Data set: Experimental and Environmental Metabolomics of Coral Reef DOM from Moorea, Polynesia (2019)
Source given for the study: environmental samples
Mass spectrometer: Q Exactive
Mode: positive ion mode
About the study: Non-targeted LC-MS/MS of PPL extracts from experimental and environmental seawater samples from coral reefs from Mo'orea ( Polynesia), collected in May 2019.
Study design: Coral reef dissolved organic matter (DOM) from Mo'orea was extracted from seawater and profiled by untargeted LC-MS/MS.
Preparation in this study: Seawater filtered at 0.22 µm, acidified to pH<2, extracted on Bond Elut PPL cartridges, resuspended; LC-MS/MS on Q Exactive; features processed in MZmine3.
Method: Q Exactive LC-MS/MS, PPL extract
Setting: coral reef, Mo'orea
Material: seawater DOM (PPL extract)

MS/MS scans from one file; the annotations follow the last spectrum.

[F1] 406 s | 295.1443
strong (>30%): 159.092 [C10H11N2+] 160.076 [C10H10NO+] 177.102 [C10H13N2O+]
medium (5-30%): 91.054 [C7H7+] 277.134 [C18H17N2O+] 295.145 [precursor]
weak (<5%): 132.044 132.081 [C9H10N+] 231.138
[F2] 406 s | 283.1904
strong (>30%): 265.180 [C16H25O3+]
medium (5-30%): 93.070 [C7H9+] 107.086 [C8H11+] 121.101 [C9H13+] 125.096 [C8H13O+] 145.101 [C11H13+] 149.096 [C10H13O+] 159.117 191.107 201.164 [C15H21+] 205.159 209.117 219.174 [C15H23O+] 247.169 [C16H23O2+]
[F3] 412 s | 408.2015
strong (>30%): 135.080 [C9H11O+] 223.097 [C12H15O4+]
medium (5-30%): 144.044 187.097 [C9H15O4+] 209.117 [C12H17O3+] 327.159 [C20H23O4+] 345.170 [C20H25O5+] 355.154 [C21H23O5+] 373.165 [C21H25O6+] 391.174 [C21H27O7+]
weak (<5%): 111.044 [C6H7O2+] 299.164 355.191 373.201
[F4] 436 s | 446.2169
strong (>30%): 135.080 [C9H11O+] 144.066 [C6H10NO3+] 209.117 [C12H17O3+] 278.139 [C15H20NO4+]
medium (5-30%): 93.070 [C7H9+] 95.049 [C6H7O+] 95.086 [C7H11+] 107.086 [C8H11+] 109.101 [C8H13+] 123.080 [C8H11O+] 147.080 [C10H11O+] 173.096 [C12H13O+] 411.173 429.190 [C24H29O7+]
[F5] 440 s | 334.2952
strong (>30%): 228.232 [C14H30NO+] 272.259 [C16H34NO2+] 334.296 [precursor]
weak (<5%): 88.076 [C4H10NO+] 102.091 [C5H12NO+] 132.102 [C6H14NO2+] 146.118 [C7H16NO2+] 235.169 299.164 316.162 316.189 316.284 [C18H38NO3+] 317.138 317.175

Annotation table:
F1 (295.1443): Likely formula C18H18N2O2 ([M+H]+, ion C18H19N2O2+).
Possible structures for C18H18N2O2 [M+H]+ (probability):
  O=C(Cc1ccccc1)NCCc1c[nH]c2ccc(O)cc12 (in silico): 0.06
  N-[2-(2-oxo-1,3-dihydroindol-3-yl)ethyl]-2-phenylacetamide, O=C(Cc1ccccc1)NCCC1C(=O)Nc2ccccc21: 0.04
  none of these: 0.90
F2 (283.1904): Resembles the [M+H]+ spectrum of 3-(5,6-dihydroxyheptyl)-4-methyl-2H-furan-5-one (CC1=C(CCCCC(O)C(C)O)COC1=O, m/z 229.1434); the precursor differs by +C4H6. That gives C16H26O4 ([M+H]+). The link is tentative.
F3 (408.2015): Likely formula C21H26O7 ([M+NH4]+, ion C21H30NO7+). Likely class: Benzene and substituted derivatives.
Possible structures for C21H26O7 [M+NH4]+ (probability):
  CC(C)(c1ccc(OCC(O)CO)cc1)c1ccc(OCC(O)C(=O)O)cc1 (in silico): 0.21
  none of these: 0.79
F4 (446.2169): Composition C24H32NO7+; not identified further. Likely class: Benzene and substituted derivatives.
F5 (334.2952): Composition C18H40NO4+; not identified further.
